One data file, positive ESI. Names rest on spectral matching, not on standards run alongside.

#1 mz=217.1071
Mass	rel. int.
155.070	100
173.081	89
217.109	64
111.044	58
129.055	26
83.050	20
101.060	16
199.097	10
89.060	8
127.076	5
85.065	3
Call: The ion is C10H17O5+. Eluted at 4.6 min.
Peaks: 83.050: C5H7O+; 89.060: C4H9O2+; 101.060: C5H9O2+; 111.044: C6H7O2+; 127.076: C7H11O2+ (loss of C3H6O3); 129.055: C6H9O3+ (loss of C4H8O2); 155.070: C8H11O3+ (loss of C2H6O2); 173.081: C8H13O4+ (loss of C2H4O); 199.097: C10H15O4+ (loss of H2O); 217.109: C10H17O5+ (precursor)

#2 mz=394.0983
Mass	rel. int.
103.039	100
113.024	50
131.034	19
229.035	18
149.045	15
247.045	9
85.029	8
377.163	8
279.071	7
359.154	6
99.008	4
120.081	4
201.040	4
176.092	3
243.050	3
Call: Tentative composition C14H20NO12+. Eluted at 4.5 min.
Peaks: 85.029: C4H5O2+; 99.008: C4H3O3+; 103.039: C4H7O3+; 113.024: C5H5O3+; 131.034: C5H7O4+; 149.045: C5H9O5+; 229.035: C9H9O7+; 247.045: C9H11O8+; 279.071: C10H15O9+

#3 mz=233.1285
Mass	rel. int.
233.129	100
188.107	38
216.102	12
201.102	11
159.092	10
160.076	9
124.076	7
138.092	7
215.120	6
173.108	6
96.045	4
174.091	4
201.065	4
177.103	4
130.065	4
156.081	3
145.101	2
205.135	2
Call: The ion is C13H17N2O2+. Eluted at 4.5 min.
Peaks: 96.045: C5H6NO+; 124.076: C7H10NO+; 130.065: C9H8N+; 138.092: C8H12NO+ (loss of C5H5NO); 145.101: C11H13+ (loss of C2H4N2O2); 156.081: C11H10N+ (loss of C2H7NO2); 159.092: C10H11N2+ (loss of C3H6O2); 160.076: C10H10NO+ (loss of C3H7NO); 173.108: C11H13N2+ (loss of C2H4O2); 174.091: C11H12NO+ (loss of C2H5NO); 177.103: C10H13N2O+ (loss of C3H4O); 188.107: C12H14NO+ (loss of CH3NO); 201.102: C12H13N2O+ (loss of CH4O); 205.135: C12H17N2O+ (loss of CO); 216.102: C13H14NO2+ (loss of NH3); 233.129: C13H17N2O2+ (precursor)

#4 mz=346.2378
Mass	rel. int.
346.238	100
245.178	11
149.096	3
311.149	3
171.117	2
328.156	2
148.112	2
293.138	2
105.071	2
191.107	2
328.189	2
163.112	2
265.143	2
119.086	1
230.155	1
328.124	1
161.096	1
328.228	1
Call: The ion is C21H32NO3+. Eluted at 4.9 min.
Peaks: 105.071: C8H9+; 119.086: C9H11+; 148.112: C10H14N+; 149.096: C10H13O+; 161.096: C11H13O+; 163.112: C11H15O+; 171.117: C13H15+; 191.107: C12H15O2+; 230.155: C15H20NO+; 245.178: C16H23NO+•; 328.228: C21H30NO2+ (loss of H2O); 346.238: C21H32NO3+ (precursor)

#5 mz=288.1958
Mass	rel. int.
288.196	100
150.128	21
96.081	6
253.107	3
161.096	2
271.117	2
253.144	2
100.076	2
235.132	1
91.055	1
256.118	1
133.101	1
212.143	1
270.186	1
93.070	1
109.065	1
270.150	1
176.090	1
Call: The ion is C18H26NO2+. Eluted at 4.4 min.
Peaks: 91.055: C7H7+; 93.070: C7H9+; 96.081: C6H10N+; 100.076: C5H10NO+; 109.065: C7H9O+; 150.128: C10H16N+; 161.096: C11H13O+; 212.143: C15H18N+ (loss of C3H8O2); 270.186: C18H24NO+ (loss of H2O); 288.196: C18H26NO2+ (precursor)

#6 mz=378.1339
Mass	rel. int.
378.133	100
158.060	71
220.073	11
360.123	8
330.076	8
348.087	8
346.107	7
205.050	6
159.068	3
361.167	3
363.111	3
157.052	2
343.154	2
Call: The ion is C22H20NO5+. Eluted at 5.3 min.
Peaks: 158.060: C10H8NO+; 205.050: C11H9O4+; 220.073: C12H12O4+•; 348.087: C20H14NO5+ (loss of C2H6); 360.123: C22H18NO4+ (loss of H2O); 378.133: C22H20NO5+ (precursor)

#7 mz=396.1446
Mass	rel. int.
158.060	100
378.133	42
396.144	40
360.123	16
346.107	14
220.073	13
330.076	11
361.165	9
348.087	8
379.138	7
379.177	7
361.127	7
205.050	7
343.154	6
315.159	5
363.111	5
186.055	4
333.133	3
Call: Likely formula C22H21NO6 ([M+H]+, ion C22H22NO6+). Eluted at 4.8 min.
Peaks: 158.060: C10H8NO+; 205.050: C11H9O4+; 220.073: C12H12O4+•; 330.076: C20H12NO4+ (loss of C2H10O2); 348.087: C20H14NO5+ (loss of C2H8O); 396.144: C22H22NO6+ (precursor)

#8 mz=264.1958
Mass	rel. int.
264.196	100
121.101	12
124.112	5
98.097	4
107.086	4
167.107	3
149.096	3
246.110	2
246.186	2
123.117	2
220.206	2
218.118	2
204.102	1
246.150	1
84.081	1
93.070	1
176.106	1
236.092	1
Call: The ion is C16H26NO2+. Eluted at 4.0 min.
Peaks: 84.081: C5H10N+; 93.070: C7H9+; 98.097: C6H12N+; 107.086: C8H11+; 121.101: C9H13+; 123.117: C9H15+; 124.112: C8H14N+; 149.096: C10H13O+; 167.107: C10H15O2+ (loss of C6H11N); 220.206: C15H26N+ (loss of CO2); 246.186: C16H24NO+ (loss of H2O); 264.196: C16H26NO2+ (precursor)

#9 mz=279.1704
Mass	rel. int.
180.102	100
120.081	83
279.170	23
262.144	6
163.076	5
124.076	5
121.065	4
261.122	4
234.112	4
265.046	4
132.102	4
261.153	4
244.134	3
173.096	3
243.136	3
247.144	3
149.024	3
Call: Likely formula C15H22N2O3 ([M+H]+, ion C15H23N2O3+). Likely class: Carboxylic acids and derivatives. Eluted at 4.7 min.
Peaks: 120.081: C8H10N+; 124.076: C7H10NO+; 163.076: C10H11O2+; 180.102: C10H14NO2+ (loss of C5H9NO); 262.144: C15H20NO3+ (loss of NH3); 279.170: C15H23N2O3+ (precursor)
Ranked candidates for C15H22N2O3 [M+H]+: COC(=O)C(Cc1ccccc1)NC(=O)C(N)C(C)C, p=18%; something else, p=82%

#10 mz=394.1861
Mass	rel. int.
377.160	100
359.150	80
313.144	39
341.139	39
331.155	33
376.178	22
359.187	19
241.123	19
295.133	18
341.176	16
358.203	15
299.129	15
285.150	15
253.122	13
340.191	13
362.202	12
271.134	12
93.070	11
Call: Not annotated. Eluted at 5.2 min.

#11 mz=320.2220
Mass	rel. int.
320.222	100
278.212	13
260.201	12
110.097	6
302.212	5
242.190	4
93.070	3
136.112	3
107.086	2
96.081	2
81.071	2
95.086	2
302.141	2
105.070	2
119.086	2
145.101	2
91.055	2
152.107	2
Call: The ion is C19H30NO3+. Eluted at 4.6 min.
Peaks: 81.071: C6H9+; 91.055: C7H7+; 93.070: C7H9+; 95.086: C7H11+; 96.081: C6H10N+; 105.070: C8H9+; 107.086: C8H11+; 110.097: C7H12N+; 119.086: C9H11+; 136.112: C9H14N+; 145.101: C11H13+; 152.107: C9H14NO+; 242.190: C17H24N+ (loss of C2H6O3); 260.201: C17H26NO+ (loss of C2H4O2); 278.212: C17H28NO2+ (loss of C2H2O); 302.212: C19H28NO2+ (loss of H2O); 320.222: C19H30NO3+ (precursor)

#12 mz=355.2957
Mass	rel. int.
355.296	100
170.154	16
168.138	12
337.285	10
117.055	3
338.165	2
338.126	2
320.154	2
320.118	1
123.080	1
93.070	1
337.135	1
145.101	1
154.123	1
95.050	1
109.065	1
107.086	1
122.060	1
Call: The ion is C20H39N2O3+. Eluted at 4.1 min.
Peaks: 93.070: C7H9+; 95.050: C6H7O+; 107.086: C8H11+; 109.065: C7H9O+; 117.055: C5H9O3+; 122.060: C7H8NO+; 123.080: C8H11O+; 145.101: C11H13+; 154.123: C9H16NO+; 168.138: C10H18NO+; 170.154: C10H20NO+; 337.285: C20H37N2O2+ (loss of H2O); 355.296: C20H39N2O3+ (precursor)

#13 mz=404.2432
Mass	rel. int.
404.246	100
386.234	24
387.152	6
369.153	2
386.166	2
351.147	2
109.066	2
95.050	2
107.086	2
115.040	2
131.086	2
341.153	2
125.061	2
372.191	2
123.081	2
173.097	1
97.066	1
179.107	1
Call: The ion is C23H34NO5+. Eluted at 4.8 min.
Peaks: 95.050: C6H7O+; 97.066: C6H9O+; 107.086: C8H11+; 109.066: C7H9O+; 115.040: C5H7O3+; 123.081: C8H11O+; 125.061: C7H9O2+; 131.086: C10H11+; 173.097: C12H13O+; 179.107: C11H15O2+; 386.234: C23H32NO4+ (loss of H2O); 404.246: C23H34NO5+ (precursor)

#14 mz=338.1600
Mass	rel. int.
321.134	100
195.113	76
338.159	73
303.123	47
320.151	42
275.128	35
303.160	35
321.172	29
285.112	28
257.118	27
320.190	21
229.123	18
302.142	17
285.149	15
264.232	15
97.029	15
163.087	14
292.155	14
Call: The ion is C17H24NO6+. Eluted at 4.7 min.
Peaks: 97.029: C5H5O2+; 229.123: C15H17O2+; 257.118: C16H17O3+ (loss of CH7NO3); 275.128: C16H19O4+ (loss of CH5NO2); 285.112: C17H17O4+ (loss of 2 H2O + NH3); 292.155: C16H22NO4+ (loss of CH2O2); 303.123: C17H19O5+ (loss of H2O + NH3); 320.151: C17H22NO5+ (loss of H2O); 321.134: C17H21O6+ (loss of NH3); 338.159: C17H24NO6+ (precursor)

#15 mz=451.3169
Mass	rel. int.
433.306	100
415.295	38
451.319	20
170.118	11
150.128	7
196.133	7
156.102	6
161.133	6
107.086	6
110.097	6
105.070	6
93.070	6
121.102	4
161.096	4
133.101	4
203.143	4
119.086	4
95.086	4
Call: The ion is C25H43N2O5+. Eluted at 4.9 min.
Peaks: 93.070: C7H9+; 95.086: C7H11+; 105.070: C8H9+; 107.086: C8H11+; 110.097: C7H12N+; 119.086: C9H11+; 121.102: C9H13+; 150.128: C10H16N+; 156.102: C8H14NO2+; 161.096: C11H13O+; 161.133: C12H17+; 170.118: C9H16NO2+; 196.133: C11H18NO2+; 203.143: C14H19O+; 433.306: C25H41N2O4+ (loss of H2O); 451.319: C25H43N2O5+ (precursor)

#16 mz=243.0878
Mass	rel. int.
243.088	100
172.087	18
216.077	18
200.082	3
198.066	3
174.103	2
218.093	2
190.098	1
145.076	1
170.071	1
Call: lumichrome, C12H10N4O2, [M+H]+, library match (level 2). SMILES Cc1cc2nc3nc(O)nc(O)c3nc2cc1C. Compound class: Pteridines and derivatives. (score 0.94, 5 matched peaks). Eluted at 5.3 min.
Peaks: 172.087: C10H10N3+ (loss of C2HNO2); 198.066: C11H8N3O+ (loss of CH3NO); 200.082: C11H10N3O+ (loss of HNCO); 216.077: C11H10N3O2+ (loss of HCN); 243.088: C12H11N4O2+ (precursor)

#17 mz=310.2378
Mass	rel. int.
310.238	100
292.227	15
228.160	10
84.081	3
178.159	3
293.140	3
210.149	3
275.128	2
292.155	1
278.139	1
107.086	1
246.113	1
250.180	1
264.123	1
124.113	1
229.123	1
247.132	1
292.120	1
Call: Likely formula C18H31NO3 ([M+H]+, ion C18H32NO3+). Eluted at 4.9 min.
Peaks: 84.081: C5H10N+; 107.086: C8H11+; 124.113: C8H14N+; 178.159: C12H20N+; 210.149: C12H20NO2+; 228.160: C12H22NO3+ (loss of C6H10); 292.227: C18H30NO2+ (loss of H2O); 310.238: C18H32NO3+ (precursor)

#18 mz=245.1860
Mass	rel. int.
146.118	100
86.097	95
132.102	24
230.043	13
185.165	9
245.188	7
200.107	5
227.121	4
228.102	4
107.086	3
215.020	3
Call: Likely formula C12H24N2O3 ([M+H]+, ion C12H25N2O3+). Likely class: Carboxylic acids and derivatives. Eluted at 4.2 min.
Peaks: 86.097: C5H12N+; 132.102: C6H14NO2+; 146.118: C7H16NO2+ (loss of C5H9NO); 185.165: C10H21N2O+ (loss of C2H4O2); 245.188: C12H25N2O3+ (precursor)
Ranked candidates for C12H24N2O3 [M+H]+: COC(=O)C(CC(C)C)NC(=O)C(N)C(C)C, p=12%; something else, p=88%

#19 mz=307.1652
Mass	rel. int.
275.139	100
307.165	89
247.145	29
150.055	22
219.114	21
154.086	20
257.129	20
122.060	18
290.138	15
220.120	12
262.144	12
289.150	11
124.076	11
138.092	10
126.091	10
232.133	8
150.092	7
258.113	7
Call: The ion is C16H23N2O4+. Eluted at 4.6 min.
Peaks: 122.060: C7H8NO+; 124.076: C7H10NO+; 126.091: C7H12NO+; 138.092: C8H12NO+; 150.055: C8H8NO2+; 150.092: C9H12NO+; 154.086: C8H12NO2+; 219.114: C12H15N2O2+ (loss of C4H8O2); 232.133: C14H18NO2+ (loss of C2H5NO2); 247.145: C14H19N2O2+ (loss of C2H4O2); 257.129: C15H17N2O2+ (loss of CH6O2); 258.113: C15H16NO3+ (loss of CH7NO); 262.144: C15H20NO3+ (loss of CH3NO); 275.139: C15H19N2O3+ (loss of CH4O); 307.165: C16H23N2O4+ (precursor)

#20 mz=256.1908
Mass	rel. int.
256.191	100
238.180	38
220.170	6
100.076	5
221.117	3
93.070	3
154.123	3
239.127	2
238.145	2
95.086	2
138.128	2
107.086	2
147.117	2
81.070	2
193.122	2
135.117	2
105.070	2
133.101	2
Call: The ion is C14H26NO3+. Eluted at 4.3 min.
Peaks: 81.070: C6H9+; 93.070: C7H9+; 95.086: C7H11+; 100.076: C5H10NO+; 105.070: C8H9+; 107.086: C8H11+; 135.117: C10H15+; 138.128: C9H16N+; 147.117: C11H15+; 154.123: C9H16NO+; 220.170: C14H22NO+ (loss of 2 H2O); 238.180: C14H24NO2+ (loss of H2O); 256.191: C14H26NO3+ (precursor)

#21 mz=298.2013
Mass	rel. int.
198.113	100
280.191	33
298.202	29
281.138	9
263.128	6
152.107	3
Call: Likely formula C16H27NO4 ([M+H]+, ion C16H28NO4+). Eluted at 4.5 min.
Peaks: 198.113: C10H16NO3+; 280.191: C16H26NO3+ (loss of H2O); 298.202: C16H28NO4+ (precursor)

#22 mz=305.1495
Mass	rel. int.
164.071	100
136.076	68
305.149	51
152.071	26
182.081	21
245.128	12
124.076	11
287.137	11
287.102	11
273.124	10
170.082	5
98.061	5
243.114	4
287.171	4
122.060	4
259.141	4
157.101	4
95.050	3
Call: The ion is C16H21N2O4+. Likely class: Pyridines and derivatives. Eluted at 4.7 min.
Peaks: 98.061: C5H8NO+; 124.076: C7H10NO+; 136.076: C8H10NO+; 152.071: C8H10NO2+; 164.071: C9H10NO2+; 170.082: C8H12NO3+; 182.081: C9H12NO3+; 243.114: C14H15N2O2+ (loss of C2H6O2); 273.124: C15H17N2O3+ (loss of CH4O); 305.149: C16H21N2O4+ (precursor)

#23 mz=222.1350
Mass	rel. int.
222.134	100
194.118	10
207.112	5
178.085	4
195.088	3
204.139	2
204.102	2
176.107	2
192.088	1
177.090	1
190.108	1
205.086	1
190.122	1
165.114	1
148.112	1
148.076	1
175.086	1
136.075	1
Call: No annotation. Eluted at 4.1 min.

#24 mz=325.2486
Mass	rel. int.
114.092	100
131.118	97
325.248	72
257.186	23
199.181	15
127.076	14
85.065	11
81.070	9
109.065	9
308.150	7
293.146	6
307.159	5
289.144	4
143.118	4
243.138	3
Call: The ion is C18H33N2O3+. Eluted at 4.3 min.
Peaks: 81.070: C6H9+; 85.065: C5H9O+; 109.065: C7H9O+; 114.092: C6H12NO+; 127.076: C7H11O2+; 131.118: C6H15N2O+; 199.181: C11H23N2O+; 257.186: C13H25N2O3+ (loss of C5H8); 325.248: C18H33N2O3+ (precursor)

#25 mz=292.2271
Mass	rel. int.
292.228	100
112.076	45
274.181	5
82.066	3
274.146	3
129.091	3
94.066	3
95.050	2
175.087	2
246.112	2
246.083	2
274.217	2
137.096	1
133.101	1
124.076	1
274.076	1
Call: The ion is C18H30NO2+. Eluted at 5.1 min.
Peaks: 82.066: C5H8N+; 94.066: C6H8N+; 95.050: C6H7O+; 112.076: C6H10NO+; 129.091: C7H13O2+; 292.228: C18H30NO2+ (precursor)

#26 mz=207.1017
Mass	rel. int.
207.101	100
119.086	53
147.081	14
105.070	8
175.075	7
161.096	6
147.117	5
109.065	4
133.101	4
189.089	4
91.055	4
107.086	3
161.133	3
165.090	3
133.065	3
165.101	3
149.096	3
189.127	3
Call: The ion is C12H15O3+. Eluted at 5.1 min.
Peaks: 91.055: C7H7+; 105.070: C8H9+; 107.086: C8H11+; 109.065: C7H9O+ (loss of C5H6O2); 119.086: C9H11+ (loss of C3H4O3); 133.065: C9H9O+ (loss of C3H6O2); 147.081: C10H11O+ (loss of C2H4O2); 149.096: C10H13O+ (loss of C2H2O2); 161.096: C11H13O+ (loss of CH2O2); 175.075: C11H11O2+ (loss of CH4O); 207.101: C12H15O3+ (precursor)

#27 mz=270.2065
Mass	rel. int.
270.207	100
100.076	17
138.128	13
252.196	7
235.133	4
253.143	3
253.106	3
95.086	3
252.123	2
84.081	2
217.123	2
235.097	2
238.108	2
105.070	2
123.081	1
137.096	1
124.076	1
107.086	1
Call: The ion is C15H28NO3+. Eluted at 4.9 min.
Peaks: 84.081: C5H10N+; 95.086: C7H11+; 100.076: C5H10NO+; 105.070: C8H9+; 107.086: C8H11+; 123.081: C8H11O+; 124.076: C7H10NO+; 137.096: C9H13O+; 138.128: C9H16N+; 252.196: C15H26NO2+ (loss of H2O); 270.207: C15H28NO3+ (precursor)

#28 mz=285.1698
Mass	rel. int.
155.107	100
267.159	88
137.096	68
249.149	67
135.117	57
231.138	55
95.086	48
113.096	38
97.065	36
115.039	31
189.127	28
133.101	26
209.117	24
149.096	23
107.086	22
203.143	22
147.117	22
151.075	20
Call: Likely formula C15H24O5 ([M+H]+, ion C15H25O5+). Eluted at 5.1 min.
Peaks: 95.086: C7H11+; 97.065: C6H9O+; 107.086: C8H11+; 113.096: C7H13O+; 115.039: C5H7O3+; 135.117: C10H15+; 137.096: C9H13O+; 147.117: C11H15+; 149.096: C10H13O+; 151.075: C9H11O2+; 155.107: C9H15O2+; 189.127: C13H17O+ (loss of C2H8O4); 203.143: C14H19O+ (loss of CH6O4); 209.117: C12H17O3+ (loss of C3H8O2); 231.138: C15H19O2+ (loss of 3 H2O); 249.149: C15H21O3+ (loss of 2 H2O); 267.159: C15H23O4+ (loss of H2O)

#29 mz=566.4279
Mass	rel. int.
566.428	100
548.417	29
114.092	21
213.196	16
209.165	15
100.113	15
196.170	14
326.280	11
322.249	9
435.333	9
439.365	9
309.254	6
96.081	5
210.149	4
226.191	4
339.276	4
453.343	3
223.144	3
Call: Likely formula C30H55N5O5 ([M+H]+, ion C30H56N5O5+). Likely class: Lactams. Eluted at 5.0 min.
Peaks: 96.081: C6H10N+; 100.113: C6H14N+; 114.092: C6H12NO+; 196.170: C12H22NO+; 209.165: C12H21N2O+; 210.149: C12H20NO2+; 213.196: C12H25N2O+; 223.144: C12H19N2O2+; 322.249: C18H32N3O2+; 326.280: C18H36N3O2+; 339.276: C18H35N4O2+; 435.333: C24H43N4O3+; 439.365: C24H47N4O3+; 548.417: C30H54N5O4+ (loss of H2O); 566.428: C30H56N5O5+ (precursor)

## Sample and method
Source given for the study: environmental samples
Mass spectrometer: Q Exactive
Preparation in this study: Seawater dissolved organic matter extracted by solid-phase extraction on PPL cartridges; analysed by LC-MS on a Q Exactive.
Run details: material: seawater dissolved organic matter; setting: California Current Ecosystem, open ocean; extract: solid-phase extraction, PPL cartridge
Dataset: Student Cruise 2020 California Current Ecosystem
Tags: DOM, Ocean, CCE
